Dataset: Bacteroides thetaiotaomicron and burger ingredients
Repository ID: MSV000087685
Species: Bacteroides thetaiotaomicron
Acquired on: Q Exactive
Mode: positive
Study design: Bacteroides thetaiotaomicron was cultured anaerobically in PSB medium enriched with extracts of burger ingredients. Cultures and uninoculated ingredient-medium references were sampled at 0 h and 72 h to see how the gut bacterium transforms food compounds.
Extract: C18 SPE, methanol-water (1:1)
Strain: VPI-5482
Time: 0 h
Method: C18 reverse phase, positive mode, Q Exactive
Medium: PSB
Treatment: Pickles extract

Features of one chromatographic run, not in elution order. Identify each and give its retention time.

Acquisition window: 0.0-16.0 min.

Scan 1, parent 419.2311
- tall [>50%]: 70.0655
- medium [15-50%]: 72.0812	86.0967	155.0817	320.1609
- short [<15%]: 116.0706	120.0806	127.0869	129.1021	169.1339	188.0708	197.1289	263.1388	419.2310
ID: Ion C21H31N4O5+, likely [M+H]+ of C21H30N4O5; structure open. Estimated probability 0.96. RT = 300 s.
Ranked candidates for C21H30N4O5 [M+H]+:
CC(C)C(N)C(=O)N1CCCC1C(=O)NCC(=O)NC(Cc1ccccc1)C(=O)O (in silico) (0.22)
not listed (0.78)
Peaks:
419.2310: C21H31N4O5+ (precursor)
320.1609: C16H22N3O4+
263.1388: C14H19N2O3+
197.1289: C10H17N2O2+
188.0708: C11H10NO2+
169.1339: C9H17N2O+
155.0817: C7H11N2O2+
129.1021: C6H13N2O+
127.0869: C6H11N2O+
120.0806: C8H10N+
116.0706: C5H10NO2+
86.0967: C5H12N+
72.0812: C4H10N+
70.0655: C4H8N+

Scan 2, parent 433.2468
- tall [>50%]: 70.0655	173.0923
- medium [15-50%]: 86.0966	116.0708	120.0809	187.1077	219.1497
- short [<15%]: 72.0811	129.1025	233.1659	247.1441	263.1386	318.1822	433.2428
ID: Ion C22H33N4O5+, likely [M+H]+ of C22H32N4O5; structure open. Estimated probability 0.98. RT = 273 s.
Peaks:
433.2428: C22H33N4O5+ (precursor)
318.1822: C17H24N3O3+
263.1386: C14H19N2O3+
247.1441: C14H19N2O2+
233.1659: C14H21N2O+
219.1497: C13H19N2O+
187.1077: C8H15N2O3+
173.0923: C7H13N2O3+
120.0809: C8H10N+
116.0708: C5H10NO2+
86.0966: C5H12N+
72.0811: C4H10N+
70.0655: C4H8N+

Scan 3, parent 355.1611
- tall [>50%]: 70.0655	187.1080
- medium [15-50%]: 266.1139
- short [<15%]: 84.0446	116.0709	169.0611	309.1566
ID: Ion C15H23N4O6+, likely [M+H]+ of C15H22N4O6; structure open. Estimated probability 0.98. RT = 121 s.
Ranked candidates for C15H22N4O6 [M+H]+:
CC(NC(=O)C1CCCN1C(=O)CNC(=O)C1CCC(=O)N1)C(=O)O (in silico) (0.21)
not listed (0.79)
Peaks:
309.1566: C14H21N4O4+
266.1139: C12H16N3O4+
187.1080: C8H15N2O3+
70.0655: C4H8N+

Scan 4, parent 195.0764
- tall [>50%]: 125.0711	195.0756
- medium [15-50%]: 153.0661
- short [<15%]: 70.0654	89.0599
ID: Composition C9H11N2O3+; not identified further. Estimated probability 1.00. RT = 91 s.
Peaks:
195.0756: C9H11N2O3+ (precursor)
153.0661: C7H9N2O2+
125.0711: C6H9N2O+

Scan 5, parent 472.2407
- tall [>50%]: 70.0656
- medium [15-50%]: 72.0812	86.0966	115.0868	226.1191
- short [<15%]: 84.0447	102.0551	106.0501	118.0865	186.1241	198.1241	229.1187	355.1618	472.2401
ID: Ion C20H34N5O8+, likely [M+H]+ of C20H33N5O8; structure open. Estimated probability 0.99. RT = 289 s.
Ranked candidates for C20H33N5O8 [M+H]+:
CC(C)C(NC(=O)C(CCC(=O)O)NC(=O)C(CCC(N)=O)NC(=O)C1CCCN1)C(=O)O (in silico) (0.12)
not listed (0.88)
Peaks:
472.2401: C20H34N5O8+ (precursor)
355.1618: C15H23N4O6+
229.1187: C10H17N2O4+
226.1191: C10H16N3O3+
198.1241: C9H16N3O2+
186.1241: C8H16N3O2+
118.0865: C5H12NO2+
115.0868: C5H11N2O+
106.0501: C3H8NO3+
102.0551: C4H8NO2+
86.0966: C5H12N+
84.0447: C4H6NO+
72.0812: C4H10N+
70.0656: C4H8N+

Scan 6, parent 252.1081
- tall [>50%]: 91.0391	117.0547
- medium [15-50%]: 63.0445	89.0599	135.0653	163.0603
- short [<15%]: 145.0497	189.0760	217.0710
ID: Composition C9H18NO7+; not identified further. Likely class: Carboxylic acids and derivatives. Estimated probability 1.00. RT = 297 s.
Peaks:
217.0710: C9H13O6+
189.0760: C8H13O5+
163.0603: C6H11O5+
145.0497: C6H9O4+
135.0653: C5H11O4+
117.0547: C5H9O3+
91.0391: C3H7O3+
89.0599: C4H9O2+
63.0445: C2H7O2+

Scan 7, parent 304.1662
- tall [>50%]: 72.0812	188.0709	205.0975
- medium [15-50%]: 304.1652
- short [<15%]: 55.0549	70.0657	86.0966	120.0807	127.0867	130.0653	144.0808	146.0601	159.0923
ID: [M+H]+, C16H21N3O3, C(=O)(O)C(Cc1c[nH]c2ccccc12)NC(=O)C(N)C(C)C, Val-trp [level 2]. RT = 248 s.
Peaks:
304.1652: C16H22N3O3+ (precursor)
205.0975: C11H13N2O2+ (*NC(Cc1c[nH]c2ccccc12)C(=O)O)
188.0709: C11H10NO2+ (*C(Cc1c[nH]c2ccccc12)C(=O)O)
159.0923: C10H11N2+ tryptophan immonium
146.0601: C9H8NO+
144.0808: C10H10N+
130.0653: C9H8N+ indolylmethyl (quinolinium)
127.0867: C6H11N2O+
120.0807: C8H10N+
86.0966: C5H12N+
72.0812: C4H10N+ valine immonium
70.0657: C4H8N+
55.0549: C4H7+

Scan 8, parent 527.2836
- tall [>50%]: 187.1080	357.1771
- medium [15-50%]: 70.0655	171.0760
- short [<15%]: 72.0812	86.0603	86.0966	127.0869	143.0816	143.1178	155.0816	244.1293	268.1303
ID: Ion C23H39N6O8+, likely [M+H]+ of C23H38N6O8; structure open. Estimated probability 0.97. RT = 194 s.
Ranked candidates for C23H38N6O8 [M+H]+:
CC(C)CC(NC(=O)CN)C(=O)N1CC(O)CC1C(=O)NCC(=O)N1CCCC1C(=O)NC(C)C(=O)O (in silico) (0.08)
CCC(C)C(NC(=O)CN)C(=O)N1CC(O)CC1C(=O)NCC(=O)N1CCCC1C(=O)NC(C)C(=O)O (in silico) (0.04)
not listed (0.88)
Peaks:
357.1771: C15H25N4O6+
244.1293: C10H18N3O4+
187.1080: C8H15N2O3+
171.0760: C7H11N2O3+
155.0816: C7H11N2O2+
143.1178: C7H15N2O+
143.0816: C6H11N2O2+
127.0869: C6H11N2O+
86.0966: C5H12N+
86.0603: C4H8NO+
70.0655: C4H8N+

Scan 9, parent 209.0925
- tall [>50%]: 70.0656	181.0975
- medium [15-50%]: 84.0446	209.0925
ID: Composition C10H13N2O3+; not identified further. Estimated probability 1.00. RT = 123 s.
Ranked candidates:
1,7-diazatricyclo[7.3.0.03,7]dodecane-2,6,8-trione, O=C1C2CCC(=O)N2C(=O)C2CCCN12 as [M+H]+ (0.21)
Cyclo(Pro-Glu), O=C(O)CCC1NC(=O)C2CCCN2C1=O as [M+H-H2O]+ (0.10)
PyroGlu-Pro, O=C1CCC(C(=O)N2CCCC2C(=O)O)N1 as [M+H-H2O]+ (0.06)
not listed (0.63)
Peaks:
209.0925: C10H13N2O3+ (precursor)
181.0975: C9H13N2O2+
84.0446: C4H6NO+
70.0656: C4H8N+

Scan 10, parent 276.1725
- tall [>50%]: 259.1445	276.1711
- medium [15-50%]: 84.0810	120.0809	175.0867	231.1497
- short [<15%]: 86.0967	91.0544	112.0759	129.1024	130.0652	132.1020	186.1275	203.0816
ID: Composition C15H22N3O2+; not identified further. Likely class: Carboxylic acids and derivatives. Estimated probability 1.00. RT = 96 s.
Ranked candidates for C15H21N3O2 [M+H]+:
3-(4-aminobutyl)-6-benzylpiperazine-2,5-dione, NCCCCC1NC(=O)C(Cc2ccccc2)NC1=O (0.41)
not listed (0.59)
Peaks:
276.1711: C15H22N3O2+ (precursor)
259.1445: C15H19N2O2+
231.1497: C14H19N2O+
203.0816: C11H11N2O2+
186.1275: C13H16N+
175.0867: C10H11N2O+
132.1020: C6H14NO2+
130.0652: C9H8N+
129.1024: C6H13N2O+
120.0809: C8H10N+
112.0759: C6H10NO+
91.0544: C7H7+
86.0967: C5H12N+
84.0810: C5H10N+

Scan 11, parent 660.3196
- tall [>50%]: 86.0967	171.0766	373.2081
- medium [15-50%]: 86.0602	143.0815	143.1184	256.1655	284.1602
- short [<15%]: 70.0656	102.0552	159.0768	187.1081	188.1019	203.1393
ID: Ion C27H46N7O12+, likely [M+H]+ of C27H45N7O12; structure open. Estimated probability 0.98. RT = 134 s.
Peaks:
284.1602: C13H22N3O4+
256.1655: C12H22N3O3+
203.1393: C9H19N2O3+
187.1081: C8H15N2O3+
171.0766: C7H11N2O3+
159.0768: C6H11N2O3+
143.1184: C7H15N2O+
143.0815: C6H11N2O2+
102.0552: C4H8NO2+
86.0967: C5H12N+
86.0602: C4H8NO+
70.0656: C4H8N+

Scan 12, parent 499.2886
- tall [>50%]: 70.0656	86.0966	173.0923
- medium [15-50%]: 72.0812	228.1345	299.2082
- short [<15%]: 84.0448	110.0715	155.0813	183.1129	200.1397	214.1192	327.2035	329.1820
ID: Ion C22H39N6O7+, likely [M+H]+ of C22H38N6O7; structure open. Estimated probability 0.98. RT = 267 s.
Peaks:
327.2035: C15H27N4O4+
299.2082: C14H27N4O3+
228.1345: C10H18N3O3+
214.1192: C9H16N3O3+
200.1397: C9H18N3O2+
183.1129: C9H15N2O2+
173.0923: C7H13N2O3+
155.0813: C7H11N2O2+
86.0966: C5H12N+
72.0812: C4H10N+
70.0656: C4H8N+

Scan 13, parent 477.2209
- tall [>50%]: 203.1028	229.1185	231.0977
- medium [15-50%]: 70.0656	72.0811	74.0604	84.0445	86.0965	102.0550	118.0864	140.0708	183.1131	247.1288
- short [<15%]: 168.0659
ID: Ion C19H33N4O10+, likely [M+H]+ of C19H32N4O10; structure open. Likely class: Polypeptides. Estimated probability 0.99. RT = 97 s.
Ranked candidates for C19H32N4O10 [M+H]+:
CC(C)C(NC(=O)C(CCC(=O)O)NC(=O)C(CCC(=O)O)NC(=O)C(N)C(C)O)C(=O)O (in silico) (0.16)
not listed (0.84)
Peaks:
247.1288: C10H19N2O5+
231.0977: C9H15N2O5+
229.1185: C10H17N2O4+
203.1028: C8H15N2O4+
183.1131: C9H15N2O2+
168.0659: C8H10NO3+
140.0708: C7H10NO2+
118.0864: C5H12NO2+
102.0550: C4H8NO2+
86.0965: C5H12N+
84.0445: C4H6NO+
74.0604: C3H8NO+
72.0811: C4H10N+
70.0656: C4H8N+

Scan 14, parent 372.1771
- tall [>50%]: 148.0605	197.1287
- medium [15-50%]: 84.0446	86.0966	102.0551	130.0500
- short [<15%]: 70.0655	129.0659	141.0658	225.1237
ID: Ion C16H26N3O7+, likely [M+H]+ of C16H25N3O7; structure open. Likely class: Polypeptides. Estimated probability 0.93. RT = 274 s.
Ranked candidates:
CC(C)CC(NC(=O)C1CCC(=O)N1)C(=O)NC(CCC(=O)O)C(=O)O as [M+H]+ (in silico) (0.15)
Glu-Leu-Glu, CC(C)CC(NC(=O)C(N)CCC(=O)O)C(=O)NC(CCC(=O)O)C(=O)O as [M+H-H2O]+ (0.10)
not listed (0.75)
Peaks:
225.1237: C11H17N2O3+
197.1287: C10H17N2O2+
148.0605: C5H10NO4+
141.0658: C6H9N2O2+
130.0500: C5H8NO3+
129.0659: C5H9N2O2+
102.0551: C4H8NO2+
86.0966: C5H12N+
84.0446: C4H6NO+
70.0655: C4H8N+

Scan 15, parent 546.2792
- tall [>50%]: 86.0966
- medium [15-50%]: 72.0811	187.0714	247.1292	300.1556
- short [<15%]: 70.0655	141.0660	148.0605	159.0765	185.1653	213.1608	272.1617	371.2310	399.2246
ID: Ion C23H40N5O10+, likely [M+H]+ of C23H39N5O10; structure open. Likely class: Carboxylic acids and derivatives. Estimated probability 0.98. RT = 177 s.
Ranked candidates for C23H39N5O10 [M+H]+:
CCC(C)C(NC(=O)C(CCC(=O)O)NC(=O)CN)C(=O)NC(C(=O)NC(CCC(=O)O)C(=O)O)C(C)C (in silico) (0.13)
not listed (0.87)
Peaks:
399.2246: C18H31N4O6+
300.1556: C13H22N3O5+
247.1292: C10H19N2O5+
213.1608: C11H21N2O2+
187.0714: C7H11N2O4+
185.1653: C10H21N2O+
159.0765: C6H11N2O3+
148.0605: C5H10NO4+
141.0660: C6H9N2O2+
86.0966: C5H12N+
72.0811: C4H10N+
70.0655: C4H8N+

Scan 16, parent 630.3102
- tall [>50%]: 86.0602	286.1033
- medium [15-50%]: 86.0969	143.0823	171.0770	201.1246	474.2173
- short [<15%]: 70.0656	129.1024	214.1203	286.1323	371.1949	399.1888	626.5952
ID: Ion C26H44N7O11+, likely [M+H]+ of C26H43N7O11; structure open. Estimated probability 0.98. RT = 218 s.
Peaks:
474.2173: C14H32N7O11+
399.1888: C17H27N4O7+
286.1323: C16H18N2O3+•
286.1033: C11H16N3O6+
201.1246: C9H17N2O3+
171.0770: C7H11N2O3+
143.0823: C6H11N2O2+
129.1024: C6H13N2O+
86.0969: C5H12N+
86.0602: C4H8NO+
70.0656: C4H8N+

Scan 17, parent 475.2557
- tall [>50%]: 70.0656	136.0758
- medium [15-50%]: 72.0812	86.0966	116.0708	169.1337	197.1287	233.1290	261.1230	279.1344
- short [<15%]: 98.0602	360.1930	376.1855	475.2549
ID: Ion C24H35N4O6+, likely [M+H]+ of C24H34N4O6; structure open. Likely class: Polypeptides. Estimated probability 1.00. RT = 264 s.
Ranked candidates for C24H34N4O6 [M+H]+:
CC(C)C(N)C(=O)N1CCCC1C(=O)NC(Cc1ccc(O)cc1)C(=O)N1CCCC1C(=O)O (in silico) (0.22)
not listed (0.78)
Peaks:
475.2549: C24H35N4O6+ (precursor)
360.1930: C19H26N3O4+
279.1344: C14H19N2O4+
261.1230: C14H17N2O3+
233.1290: C13H17N2O2+
197.1287: C10H17N2O2+
169.1337: C9H17N2O+
136.0758: C8H10NO+
116.0708: C5H10NO2+
98.0602: C5H8NO+
86.0966: C5H12N+
72.0812: C4H10N+
70.0656: C4H8N+

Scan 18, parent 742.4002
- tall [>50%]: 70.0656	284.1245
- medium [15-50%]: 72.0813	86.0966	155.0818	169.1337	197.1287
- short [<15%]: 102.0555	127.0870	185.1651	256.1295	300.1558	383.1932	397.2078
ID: Ion C33H56N7O12+, likely [M+H]+ of C33H55N7O12; structure open. Estimated probability 0.97. RT = 286 s.
Ranked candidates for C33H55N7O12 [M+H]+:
CCC(C)C(NC(=O)C(CCC(=O)O)NC(=O)CNC(=O)C1CCCN1C(=O)C(N)C(C)C)C(=O)NC(C(=O)NC(CCC(=O)O)C(=O)O)C(C)C (0.43)
CC(C)CC(NC(=O)C(CCC(=O)O)NC(=O)CNC(=O)C1CCCN1C(=O)C(N)C(C)C)C(=O)NC(C(=O)NC(CCC(=O)O)C(=O)O)C(C)C (in silico) (0.03)
not listed (0.54)
Peaks:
383.1932: C17H27N4O6+
300.1558: C13H22N3O5+
284.1245: C12H18N3O5+
256.1295: C11H18N3O4+
197.1287: C10H17N2O2+
185.1651: C10H21N2O+
169.1337: C9H17N2O+
155.0818: C7H11N2O2+
127.0870: C6H11N2O+
102.0555: C4H8NO2+
86.0966: C5H12N+
72.0813: C4H10N+
70.0656: C4H8N+

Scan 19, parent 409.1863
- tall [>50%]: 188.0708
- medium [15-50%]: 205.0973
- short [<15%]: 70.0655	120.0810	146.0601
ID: Composition C22H25N4O4+; not identified further. Likely class: Indoles and derivatives. Estimated probability 0.99. RT = 156 s.
Ranked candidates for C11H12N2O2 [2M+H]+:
Tryptophan, NC(Cc1c[nH]c2ccccc12)C(=O)O (0.30)
not listed (0.70)
Peaks:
205.0973: C11H13N2O2+
188.0708: C11H10NO2+
146.0601: C9H8NO+
120.0810: C8H10N+

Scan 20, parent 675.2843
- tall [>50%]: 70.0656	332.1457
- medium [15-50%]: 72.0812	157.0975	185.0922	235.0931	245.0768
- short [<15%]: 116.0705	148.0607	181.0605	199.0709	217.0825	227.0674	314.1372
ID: Composition C27H43N6O14+; not identified further. Estimated probability 0.92. RT = 130 s.
Peaks:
332.1457: C13H22N3O7+
245.0768: C9H13N2O6+
235.0931: C8H15N2O6+
217.0825: C8H13N2O5+
199.0709: C8H11N2O4+
185.0922: C8H13N2O3+
157.0975: C7H13N2O2+
148.0607: C5H10NO4+
116.0705: C5H10NO2+
72.0812: C4H10N+
70.0656: C4H8N+

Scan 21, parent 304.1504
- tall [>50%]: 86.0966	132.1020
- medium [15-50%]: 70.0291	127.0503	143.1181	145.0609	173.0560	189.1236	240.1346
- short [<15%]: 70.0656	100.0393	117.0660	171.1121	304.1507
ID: Ion C12H22N3O6+, likely [M+H]+ of C12H21N3O6; structure open. Likely class: Polypeptides. Estimated probability 0.99. RT = 154 s.
Ranked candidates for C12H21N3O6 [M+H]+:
Asp-Gly-Leu, CC(C)CC(NC(=O)CNC(=O)C(N)CC(=O)O)C(=O)O (0.17)
Asp-Gly-Ile, CCC(C)C(NC(=O)CNC(=O)C(N)CC(=O)O)C(=O)O (0.09)
not listed (0.74)
Peaks:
304.1507: C12H22N3O6+ (precursor)
240.1346: C11H18N3O3+
189.1236: C8H17N2O3+
173.0560: C6H9N2O4+
171.1121: C8H15N2O2+
145.0609: C5H9N2O3+
143.1181: C7H15N2O+
132.1020: C6H14NO2+
127.0503: C5H7N2O2+
117.0660: C4H9N2O2+
100.0393: C4H6NO2+
86.0966: C5H12N+
70.0656: C4H8N+
70.0291: C3H4NO+

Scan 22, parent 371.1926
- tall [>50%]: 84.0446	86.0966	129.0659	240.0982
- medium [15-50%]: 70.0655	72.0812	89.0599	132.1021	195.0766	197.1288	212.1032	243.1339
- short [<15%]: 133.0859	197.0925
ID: Best formula C16H26N4O6 as [M+H]+; not identified further. RT = 285 s.
Peaks:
243.1339: C11H19N2O4+
240.0982: C10H14N3O4+
212.1032: C9H14N3O3+
197.1288: C10H17N2O2+
197.0925: C9H13N2O3+
195.0766: C9H11N2O3+
133.0859: C6H13O3+
132.1021: C6H14NO2+
129.0659: C5H9N2O2+
89.0599: C4H9O2+
86.0966: C5H12N+
84.0446: C4H6NO+
72.0812: C4H10N+
70.0655: C4H8N+

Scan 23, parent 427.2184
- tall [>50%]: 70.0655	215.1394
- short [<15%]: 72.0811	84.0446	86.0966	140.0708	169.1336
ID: Ion C19H31N4O7+, likely [M+H]+ of C19H30N4O7; structure open. Estimated probability 0.95. RT = 259 s.
Peaks:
215.1394: C10H19N2O3+
169.1336: C9H17N2O+
140.0708: C7H10NO2+
86.0966: C5H12N+
72.0811: C4H10N+
70.0655: C4H8N+

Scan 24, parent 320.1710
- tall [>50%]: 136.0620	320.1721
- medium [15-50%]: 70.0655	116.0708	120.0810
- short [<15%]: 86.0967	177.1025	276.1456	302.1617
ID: Ion C15H22N5O3+, likely [M+H]+ of C15H21N5O3; structure open. Estimated probability 0.91. RT = 276 s.
Ranked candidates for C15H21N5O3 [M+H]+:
O=C(O)CCCCCCCCC(=O)Nc1ncnc2nc[nH]c12 (in silico) (0.22)
not listed (0.78)
Peaks:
320.1721: C15H22N5O3+ (precursor)
302.1617: C15H20N5O2+
177.1025: C10H13N2O+
136.0620: C5H6N5+
120.0810: C8H10N+
116.0708: C5H10NO2+
86.0967: C5H12N+
70.0655: C4H8N+

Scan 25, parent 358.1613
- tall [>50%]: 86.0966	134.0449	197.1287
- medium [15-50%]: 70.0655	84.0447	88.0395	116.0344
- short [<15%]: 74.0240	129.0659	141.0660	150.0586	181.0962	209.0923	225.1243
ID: Ion C15H24N3O7+, likely [M+H]+ of C15H23N3O7; structure open. Estimated probability 0.92. RT = 247 s.
Ranked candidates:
CC(C)CC(NC(=O)C1CCC(=O)N1)C(=O)NC(CC(=O)O)C(=O)O as [M+H]+ (in silico) (0.16)
Glu-Leu-Asp, CC(C)CC(NC(=O)C(N)CCC(=O)O)C(=O)NC(CC(=O)O)C(=O)O as [M+H-H2O]+ (0.04)
not listed (0.80)
Peaks:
225.1243: C11H17N2O3+
197.1287: C10H17N2O2+
141.0660: C6H9N2O2+
134.0449: C4H8NO4+
129.0659: C5H9N2O2+
116.0344: C4H6NO3+
88.0395: C3H6NO2+
86.0966: C5H12N+
84.0447: C4H6NO+
74.0240: C2H4NO2+
70.0655: C4H8N+

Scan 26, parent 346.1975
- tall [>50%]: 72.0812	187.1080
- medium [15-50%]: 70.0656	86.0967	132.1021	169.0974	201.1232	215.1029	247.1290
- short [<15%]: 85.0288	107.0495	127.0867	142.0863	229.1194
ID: Ion C15H28N3O6+, likely [M+H]+ of C15H27N3O6; structure open. Likely class: Polypeptides. Estimated probability 0.99. RT = 233 s.
Ranked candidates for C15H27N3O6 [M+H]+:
Val-Asp-Ile, CCC(C)C(NC(=O)C(CC(=O)O)NC(=O)C(N)C(C)C)C(=O)O (0.09)
Val-Asp-Leu, CC(C)CC(NC(=O)C(CC(=O)O)NC(=O)C(N)C(C)C)C(=O)O (0.07)
not listed (0.84)
Peaks:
247.1290: C10H19N2O5+
229.1194: C10H17N2O4+
215.1029: C9H15N2O4+
201.1232: C9H17N2O3+
187.1080: C8H15N2O3+
169.0974: C8H13N2O2+
142.0863: C7H12NO2+
132.1021: C6H14NO2+
127.0867: C6H11N2O+
107.0495: C7H7O+
86.0967: C5H12N+
85.0288: C4H5O2+
72.0812: C4H10N+
70.0656: C4H8N+

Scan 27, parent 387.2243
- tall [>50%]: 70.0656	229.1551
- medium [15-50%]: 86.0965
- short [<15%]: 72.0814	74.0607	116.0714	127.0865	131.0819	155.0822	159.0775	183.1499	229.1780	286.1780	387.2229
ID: Ion C17H31N4O6+, likely [M+H]+ of C17H30N4O6; structure open. Likely class: Polypeptides. Estimated probability 1.00. RT = 181 s.
Ranked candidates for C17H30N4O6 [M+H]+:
CCC(C)C(NC(=O)C1CCCN1C(=O)CNC(=O)C(N)C(C)O)C(=O)O (in silico) (0.08)
CC(C)CC(NC(=O)C1CCCN1C(=O)CNC(=O)C(N)C(C)O)C(=O)O (in silico) (0.05)
not listed (0.87)
Peaks:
387.2229: C17H31N4O6+ (precursor)
229.1551: C11H21N2O3+
183.1499: C10H19N2O+
159.0775: C6H11N2O3+
155.0822: C7H11N2O2+
127.0865: C6H11N2O+
86.0965: C5H12N+
74.0607: C3H8NO+
70.0656: C4H8N+

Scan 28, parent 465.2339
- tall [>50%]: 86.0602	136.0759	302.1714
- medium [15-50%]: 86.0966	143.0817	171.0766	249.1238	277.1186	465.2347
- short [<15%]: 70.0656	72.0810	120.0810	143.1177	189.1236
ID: Ion C22H33N4O7+, likely [M+H]+ of C22H32N4O7; structure open. Likely class: Carboxylic acids and derivatives. Estimated probability 1.00. RT = 283 s.
Peaks:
465.2347: C22H33N4O7+ (precursor)
302.1714: C13H24N3O5+
277.1186: C14H17N2O4+
249.1238: C13H17N2O3+
189.1236: C8H17N2O3+
171.0766: C7H11N2O3+
143.1177: C7H15N2O+
143.0817: C6H11N2O2+
136.0759: C8H10NO+
120.0810: C8H10N+
86.0966: C5H12N+
86.0602: C4H8NO+
72.0810: C4H10N+
70.0656: C4H8N+

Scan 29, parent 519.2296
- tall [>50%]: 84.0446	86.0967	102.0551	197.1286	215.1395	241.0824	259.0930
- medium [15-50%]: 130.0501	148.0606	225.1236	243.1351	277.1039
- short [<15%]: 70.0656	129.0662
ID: Ion C21H35N4O11+, likely [M+H]+ of C21H34N4O11; structure open. Likely class: Polypeptides. Estimated probability 0.99. RT = 110 s.
Ranked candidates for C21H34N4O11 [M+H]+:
CC(C)CC(NC(=O)C(N)CCC(=O)O)C(=O)NC(CCC(=O)O)C(=O)NC(CCC(=O)O)C(=O)O (in silico) (0.15)
not listed (0.85)
Peaks:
277.1039: C10H17N2O7+
259.0930: C10H15N2O6+
243.1351: C11H19N2O4+
241.0824: C10H13N2O5+
225.1236: C11H17N2O3+
215.1395: C10H19N2O3+
197.1286: C10H17N2O2+
148.0606: C5H10NO4+
130.0501: C5H8NO3+
129.0662: C5H9N2O2+
102.0551: C4H8NO2+
86.0967: C5H12N+
84.0446: C4H6NO+
70.0656: C4H8N+

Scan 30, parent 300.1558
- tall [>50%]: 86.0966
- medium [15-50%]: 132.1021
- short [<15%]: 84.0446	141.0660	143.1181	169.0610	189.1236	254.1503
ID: Ion C13H22N3O5+, likely [M+H]+ of C13H21N3O5; structure open. Likely class: Carboxylic acids and derivatives. Estimated probability 0.88. RT = 281 s.
Ranked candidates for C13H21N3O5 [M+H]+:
CC(C)CC(NC(=O)CNC(=O)C1CCC(=O)N1)C(=O)O (in silico) (0.15)
not listed (0.85)
Peaks:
254.1503: C12H20N3O3+
189.1236: C8H17N2O3+
169.0610: C7H9N2O3+
143.1181: C7H15N2O+
141.0660: C6H9N2O2+
132.1021: C6H14NO2+
86.0966: C5H12N+
84.0446: C4H6NO+

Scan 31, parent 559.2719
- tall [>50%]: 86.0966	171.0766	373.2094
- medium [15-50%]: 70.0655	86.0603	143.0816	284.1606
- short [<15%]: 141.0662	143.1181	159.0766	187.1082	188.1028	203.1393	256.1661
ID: Ion C23H39N6O10+, likely [M+H]+ of C23H38N6O10; structure open. Likely class: Carboxylic acids and derivatives. Estimated probability 0.92. RT = 118 s.
Peaks:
373.2094: C16H29N4O6+
284.1606: C13H22N3O4+
256.1661: C12H22N3O3+
203.1393: C9H19N2O3+
188.1028: C7H14N3O3+
187.1082: C8H15N2O3+
171.0766: C7H11N2O3+
159.0766: C6H11N2O3+
143.1181: C7H15N2O+
143.0816: C6H11N2O2+
141.0662: C6H9N2O2+
86.0966: C5H12N+
86.0603: C4H8NO+
70.0655: C4H8N+

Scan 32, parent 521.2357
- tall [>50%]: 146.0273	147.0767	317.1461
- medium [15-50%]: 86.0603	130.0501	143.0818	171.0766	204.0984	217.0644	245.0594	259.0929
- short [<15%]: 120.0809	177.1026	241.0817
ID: Ion C23H33N6O8+, likely [M+H]+ of C23H32N6O8; structure open. Likely class: Carboxylic acids and derivatives. Estimated probability 0.95. RT = 158 s.
Ranked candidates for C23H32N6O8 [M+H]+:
NCC(=O)NC(Cc1ccccc1)C(=O)N1CC(O)CC1C(=O)NCC(=O)NC(CCC(N)=O)C(=O)O (in silico) (0.18)
not listed (0.82)
Peaks:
317.1461: C12H21N4O6+
259.0929: C10H15N2O6+
245.0594: C17H9O2+
241.0817: C10H13N2O5+
217.0644: C16H9O+
204.0984: C7H14N3O4+
177.1026: C10H13N2O+
171.0766: C7H11N2O3+
147.0767: C5H11N2O3+
143.0818: C6H11N2O2+
130.0501: C5H8NO3+
120.0809: C8H10N+
86.0603: C4H8NO+
